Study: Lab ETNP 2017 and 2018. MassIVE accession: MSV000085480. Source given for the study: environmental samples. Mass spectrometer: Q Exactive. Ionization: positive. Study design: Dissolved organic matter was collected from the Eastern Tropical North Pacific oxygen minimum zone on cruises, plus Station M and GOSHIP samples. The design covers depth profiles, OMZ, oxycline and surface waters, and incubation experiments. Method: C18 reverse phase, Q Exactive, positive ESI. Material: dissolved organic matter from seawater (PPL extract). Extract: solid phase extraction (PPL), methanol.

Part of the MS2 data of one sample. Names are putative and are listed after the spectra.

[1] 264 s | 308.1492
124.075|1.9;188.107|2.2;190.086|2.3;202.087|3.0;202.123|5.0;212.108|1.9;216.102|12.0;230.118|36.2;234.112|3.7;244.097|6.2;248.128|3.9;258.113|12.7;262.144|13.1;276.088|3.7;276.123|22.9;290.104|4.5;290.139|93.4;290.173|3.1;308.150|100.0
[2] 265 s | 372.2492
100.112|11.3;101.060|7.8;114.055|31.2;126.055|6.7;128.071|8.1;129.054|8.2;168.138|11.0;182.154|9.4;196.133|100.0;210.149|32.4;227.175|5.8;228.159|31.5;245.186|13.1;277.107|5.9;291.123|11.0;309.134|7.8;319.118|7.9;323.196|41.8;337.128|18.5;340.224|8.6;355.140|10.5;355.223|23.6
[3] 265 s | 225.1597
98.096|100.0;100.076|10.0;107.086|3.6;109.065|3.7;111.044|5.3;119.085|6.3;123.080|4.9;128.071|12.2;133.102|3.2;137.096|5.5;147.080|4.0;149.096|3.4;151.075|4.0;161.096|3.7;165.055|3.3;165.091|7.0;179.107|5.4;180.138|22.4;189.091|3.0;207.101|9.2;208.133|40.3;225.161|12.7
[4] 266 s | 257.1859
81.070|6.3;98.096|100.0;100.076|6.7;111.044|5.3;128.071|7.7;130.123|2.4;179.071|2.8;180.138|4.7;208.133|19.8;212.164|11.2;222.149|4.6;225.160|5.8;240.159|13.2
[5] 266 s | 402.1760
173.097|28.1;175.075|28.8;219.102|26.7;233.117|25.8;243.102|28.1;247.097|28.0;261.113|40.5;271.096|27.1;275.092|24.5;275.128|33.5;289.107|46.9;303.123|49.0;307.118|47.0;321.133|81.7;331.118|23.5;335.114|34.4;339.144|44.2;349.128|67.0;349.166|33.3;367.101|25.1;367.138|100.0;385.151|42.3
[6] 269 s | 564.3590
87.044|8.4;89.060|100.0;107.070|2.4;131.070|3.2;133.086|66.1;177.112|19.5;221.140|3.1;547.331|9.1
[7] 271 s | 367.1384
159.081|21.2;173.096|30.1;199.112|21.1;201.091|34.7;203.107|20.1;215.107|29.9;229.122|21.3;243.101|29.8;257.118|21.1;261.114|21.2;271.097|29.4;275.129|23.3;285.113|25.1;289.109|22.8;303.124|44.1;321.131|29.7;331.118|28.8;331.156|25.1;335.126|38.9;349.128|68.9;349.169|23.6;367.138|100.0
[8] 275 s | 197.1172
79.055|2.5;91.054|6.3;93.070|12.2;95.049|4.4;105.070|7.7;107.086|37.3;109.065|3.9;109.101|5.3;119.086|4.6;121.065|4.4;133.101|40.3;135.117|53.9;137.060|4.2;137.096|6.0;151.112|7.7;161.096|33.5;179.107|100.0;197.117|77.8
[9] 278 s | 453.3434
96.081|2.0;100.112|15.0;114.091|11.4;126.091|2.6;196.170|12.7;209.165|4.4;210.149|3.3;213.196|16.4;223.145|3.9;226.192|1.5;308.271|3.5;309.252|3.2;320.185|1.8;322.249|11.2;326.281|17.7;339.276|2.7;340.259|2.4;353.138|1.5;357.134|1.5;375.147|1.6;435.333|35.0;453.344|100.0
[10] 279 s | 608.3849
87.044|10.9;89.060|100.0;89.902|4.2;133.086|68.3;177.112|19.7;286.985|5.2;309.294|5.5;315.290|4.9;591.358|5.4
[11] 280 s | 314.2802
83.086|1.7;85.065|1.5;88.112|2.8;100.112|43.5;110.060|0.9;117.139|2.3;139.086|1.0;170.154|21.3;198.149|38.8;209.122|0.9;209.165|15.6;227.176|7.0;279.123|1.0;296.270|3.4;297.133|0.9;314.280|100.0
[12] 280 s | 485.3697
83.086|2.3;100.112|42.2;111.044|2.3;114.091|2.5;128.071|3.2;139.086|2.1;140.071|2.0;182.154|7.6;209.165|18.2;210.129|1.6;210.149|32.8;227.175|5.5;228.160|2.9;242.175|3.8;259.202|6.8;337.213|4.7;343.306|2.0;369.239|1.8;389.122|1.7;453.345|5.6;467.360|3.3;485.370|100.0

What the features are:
1 (308.1492): C16H22NO5+; most likely C16H21NO5 as [M+H]+. No structure assigned.
Fragment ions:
  m/z 308.150 C16H22NO5+ precursor
  m/z 290.139 C16H20NO4+ (loss of H2O)
  m/z 276.123 C15H18NO4+ (loss of CH4O)
  m/z 262.144 C15H20NO3+ (loss of CH2O2)
  m/z 258.113 C15H16NO3+ (loss of CH6O2)
  m/z 248.128 C14H18NO3+ (loss of C2H4O2)
  m/z 244.097 C14H14NO3+ (loss of C2H8O2)
  m/z 230.118 C14H16NO2+ (loss of C2H6O3)
  m/z 216.102 C13H14NO2+ (loss of C3H8O3)
  m/z 202.123 C13H16NO+
2 (372.2492): C18H34N3O5+; most likely C18H33N3O5 as [M+H]+. No structure assigned.
Fragment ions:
  m/z 355.223 C18H31N2O5+ (loss of NH3)
  m/z 340.224 C17H30N3O4+ (loss of CH4O)
  m/z 323.196 C17H27N2O4+ (loss of CH7NO)
  m/z 245.186 C12H25N2O3+
  m/z 228.159 C12H22NO3+
  m/z 227.175 C12H23N2O2+
  m/z 210.149 C12H20NO2+
  m/z 196.133 C11H18NO2+
  m/z 182.154 C11H20NO+
  m/z 168.138 C10H18NO+
  m/z 129.054 C6H9O3+
  m/z 128.071 C6H10NO2+
  m/z 126.055 C6H8NO2+
  m/z 114.055 C5H8NO2+
  m/z 101.060 C5H9O2+
  m/z 100.112 C6H14N+
3 (225.1597): The ion is C12H21N2O2+. (p = 0.99).
Fragment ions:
  m/z 225.161 C12H21N2O2+ precursor
  m/z 208.133 C12H18NO2+ (loss of NH3)
  m/z 180.138 C11H18NO+ (loss of CH3NO)
  m/z 179.107 C11H15O2+ (loss of CH6N2)
  m/z 165.091 C10H13O2+ (loss of C2H8N2)
  m/z 151.075 C9H11O2+ (loss of C3H10N2)
  m/z 137.096 C9H13O+ (loss of C3H8N2O)
  m/z 128.071 C6H10NO2+ (loss of C6H11N)
  m/z 123.080 C8H11O+
  m/z 119.085 C9H11+
  m/z 111.044 C6H7O2+
  m/z 100.076 C5H10NO+
  m/z 98.096 C6H12N+
4 (257.1859): C13H25N2O3+; most likely C13H24N2O3 as [M+H]+. No structure assigned.
Fragment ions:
  m/z 240.159 C13H22NO3+ (loss of NH3)
  m/z 225.160 C12H21N2O2+ (loss of CH4O)
  m/z 222.149 C13H20NO2+ (loss of H2O + NH3)
  m/z 212.164 C12H22NO2+ (loss of CH3NO)
  m/z 208.133 C12H18NO2+ (loss of CH7NO)
  m/z 180.138 C11H18NO+ (loss of C2H7NO2)
  m/z 128.071 C6H10NO2+
  m/z 111.044 C6H7O2+
  m/z 100.076 C5H10NO+
  m/z 98.096 C6H12N+
  m/z 81.070 C6H9+
5 (402.1760): C18H28NO9+; most likely C18H24O9 as [M+NH4]+. No structure assigned.
Fragment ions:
  m/z 367.138 C18H23O8+ (loss of H2O + NH3)
  m/z 349.128 C18H21O7+ (loss of 2 H2O + NH3)
  m/z 339.144 C17H23O7+ (loss of CH5NO2)
  m/z 331.118 C18H19O6+ (loss of H9NO3)
  m/z 321.133 C17H21O6+ (loss of CH7NO3)
  m/z 307.118 C16H19O6+ (loss of C2H9NO3)
  m/z 303.123 C17H19O5+ (loss of CH9NO4)
  m/z 289.107 C16H17O5+
  m/z 275.128 C16H19O4+
  m/z 275.092 C15H15O5+
  m/z 271.096 C16H15O4+
  m/z 261.113 C15H17O4+
  m/z 243.102 C15H15O3+
  m/z 233.117 C14H17O3+
  m/z 219.102 C13H15O3+
  m/z 175.075 C11H11O2+
  m/z 173.097 C12H13O+
6 (564.3590): [M+NH4]+, C24H50O13, OCCOCCOCCOCCOCCOCCOCCOCCOCCOCCOCCOCCO, dodecaethylene glycol [level 2]. Class: Organic oxygen compounds / Organooxygen compounds.
Fragment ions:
  m/z 177.112 C8H17O4+
  m/z 133.086 C6H13O3+
  m/z 131.070 C6H11O3+
  m/z 89.060 C4H9O2+
  m/z 87.044 C4H7O2+
7 (367.1384): C18H23O8+; most likely C18H22O8 as [M+H]+. No structure assigned.
Fragment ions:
  m/z 367.138 C18H23O8+ precursor
  m/z 349.128 C18H21O7+ (loss of H2O)
  m/z 331.118 C18H19O6+ (loss of 2 H2O)
  m/z 303.124 C17H19O5+ (loss of CH2O2 + H2O)
  m/z 271.097 C16H15O4+ (loss of C2H8O4)
  m/z 257.118 C16H17O3+
  m/z 243.101 C15H15O3+
  m/z 229.122 C15H17O2+
  m/z 215.107 C14H15O2+
  m/z 203.107 C13H15O2+
  m/z 201.091 C13H13O2+
  m/z 199.112 C14H15O+
  m/z 173.096 C12H13O+
  m/z 159.081 C11H11O+
8 (197.1172): C11H16O3, seen as [M+H]+. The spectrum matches Loliolide, CC1(C)CC(O)CC2(C)OC(=O)C=C12 (MSI level 2). Class: Organoheterocyclic compounds > Benzofurans.
Fragment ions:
  m/z 197.117 C11H17O3+ precursor
  m/z 179.107 C11H15O2+ (loss of H2O)
  m/z 161.096 C11H13O+ (loss of 2 H2O)
  m/z 151.112 C10H15O+ (loss of CH2O2)
  m/z 137.096 C9H13O+ (loss of C2H4O2)
  m/z 137.060 C8H9O2+ (loss of C3H8O)
  m/z 135.117 C10H15+ (loss of CH2O3)
  m/z 133.101 C10H13+ (loss of CH2O2 + H2O)
  m/z 121.065 C8H9O+ (loss of C3H8O2)
  m/z 119.086 C9H11+ (loss of C2H6O3)
  m/z 109.101 C8H13+ (loss of C3H4O3)
  m/z 109.065 C7H9O+ (loss of C4H8O2)
  m/z 107.086 C8H11+ (loss of C3H6O3)
  m/z 105.070 C8H9+ (loss of C3H8O3)
  m/z 95.049 C6H7O+
  m/z 93.070 C7H9+
  m/z 91.054 C7H7+
  m/z 79.055 C6H7+
9 (453.3434): C24H45N4O4+; most likely C24H44N4O4 as [M+H]+. No structure assigned. Class: Lactams.
Candidates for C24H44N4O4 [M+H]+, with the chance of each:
  O=C1CCCCCNC(=O)CCCCCNC(=O)CCCCC(=O)NCCCCCCN1 (in silico), p=0.09
  O=C1CCCCC(=O)NCCCCCCNC(=O)CCCCC(=O)NCCCCCCN1, p=0.08
  O=C1CCCCCNC(=O)CCCCCNC(=O)CCCCCNC(=O)CCCCCN1, p=0.06
  not listed, p=0.77
Fragment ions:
  m/z 453.344 C24H45N4O4+ precursor
  m/z 435.333 C24H43N4O3+ (loss of H2O)
  m/z 340.259 C18H34N3O3+
  m/z 339.276 C18H35N4O2+
  m/z 326.281 C18H36N3O2+
  m/z 322.249 C18H32N3O2+
  m/z 308.271 C18H34N3O+
  m/z 226.192 C12H24N3O+
  m/z 223.145 C12H19N2O2+
  m/z 213.196 C12H25N2O+
  m/z 210.149 C12H20NO2+
  m/z 209.165 C12H21N2O+
  m/z 196.170 C12H22NO+
  m/z 126.091 C7H12NO+
  m/z 114.091 C6H12NO+
  m/z 100.112 C6H14N+
  m/z 96.081 C6H10N+
10 (608.3849): [M+NH4]+ of C26H54O14: HO-PEG13-OH, OCCOCCOCCOCCOCCOCCOCCOCCOCCOCCOCCOCCOCCO. Class: Organooxygen compounds. (p = 0.96).
Candidates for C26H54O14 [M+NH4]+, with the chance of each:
  HO-PEG13-OH, OCCOCCOCCOCCOCCOCCOCCOCCOCCOCCOCCOCCOCCO, p=0.96
  not listed, p=0.04
Fragment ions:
  m/z 591.358 C26H55O14+ (loss of NH3)
  m/z 315.290 C19H39O3+
  m/z 177.112 C8H17O4+
  m/z 133.086 C6H13O3+
  m/z 89.060 C4H9O2+
  m/z 87.044 C4H7O2+
11 (314.2802): C17H36N3O2+; most likely C17H35N3O2 as [M+H]+. No structure assigned. (p = 0.98).
Candidates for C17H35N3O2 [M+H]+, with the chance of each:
  CCCCCNC(=O)CCCCC(=O)NCCCCCCN (in silico), p=0.20
  not listed, p=0.80
Fragment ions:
  m/z 314.280 C17H36N3O2+ precursor
  m/z 296.270 C17H34N3O+ (loss of H2O)
  m/z 227.176 C12H23N2O2+ (loss of C5H13N)
  m/z 198.149 C11H20NO2+
  m/z 170.154 C10H20NO+
  m/z 117.139 C6H17N2+
  m/z 100.112 C6H14N+
  m/z 88.112 C5H14N+
  m/z 83.086 C6H11+
12 (485.3697): C25H49N4O5+; most likely C25H48N4O5 as [M+H]+. No structure assigned. Class: Carboxylic acids and derivatives. (p = 0.97).
Fragment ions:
  m/z 485.370 C25H49N4O5+ precursor
  m/z 467.360 C25H47N4O4+ (loss of H2O)
  m/z 369.239 C19H33N2O5+
  m/z 343.306 C18H39N4O2+
  m/z 259.202 C13H27N2O3+
  m/z 242.175 C13H24NO3+
  m/z 228.160 C12H22NO3+
  m/z 227.175 C12H23N2O2+
  m/z 210.149 C12H20NO2+
  m/z 209.165 C12H21N2O+
  m/z 182.154 C11H20NO+
  m/z 140.071 C7H10NO2+
  m/z 139.086 C7H11N2O+
  m/z 128.071 C6H10NO2+
  m/z 114.091 C6H12NO+
  m/z 111.044 C6H7O2+
  m/z 100.112 C6H14N+
  m/z 83.086 C6H11+
